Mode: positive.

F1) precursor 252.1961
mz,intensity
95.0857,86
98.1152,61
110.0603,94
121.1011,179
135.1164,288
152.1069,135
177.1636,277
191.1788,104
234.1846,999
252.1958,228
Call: Ion formula C15H26NO2+; adduct and structure open. Elutes at 2435 s.
Fragment ions: m/z 252.1958 C15H26NO2+ precursor; m/z 234.1846 C15H24NO+ loss of H2O; m/z 191.1788 C14H23+ loss of CH3NO2; m/z 177.1636 C13H21+ loss of C2H5NO2; m/z 152.1069 C9H14NO+ loss of C6H12O; m/z 135.1164 C10H15+ loss of C5H11NO2; m/z 121.1011 C9H13+ loss of C6H13NO2; m/z 110.0603 C6H8NO+ loss of C9H18O; m/z 95.0857 C7H11+ loss of C8H15NO2

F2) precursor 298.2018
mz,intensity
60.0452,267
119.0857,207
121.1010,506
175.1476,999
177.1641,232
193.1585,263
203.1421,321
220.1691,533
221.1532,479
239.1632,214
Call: Likely formula C16H27NO4 ([M+H]+, ion C16H28NO4+). Elutes at 2435 s.
Fragment ions: m/z 239.1632 C14H23O3+ loss of C2H5NO; m/z 221.1532 C14H21O2+ loss of C2H7NO2; m/z 220.1691 C14H22NO+ loss of C2H6O3; m/z 203.1421 C14H19O+ loss of C2H9NO3; m/z 193.1585 C13H21O+ loss of C3H7NO3; m/z 177.1641 C13H21+ loss of C3H7NO4; m/z 175.1476 C13H19+ loss of C3H9NO4; m/z 121.1010 C9H13+ loss of C7H15NO4; m/z 119.0857 C9H11+ loss of C7H17NO4; m/z 60.0452 C2H6NO+

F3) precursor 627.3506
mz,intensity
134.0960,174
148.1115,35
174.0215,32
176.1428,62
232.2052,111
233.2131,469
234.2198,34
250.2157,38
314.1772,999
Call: Not annotated. Elutes at 2434 s.

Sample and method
Sample origin: Streptomyces coelicolor
Acquired on: Diones UltiMate 3000
Preparation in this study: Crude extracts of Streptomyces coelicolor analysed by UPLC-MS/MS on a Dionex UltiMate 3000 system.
Project: Streptomyces data August 2019
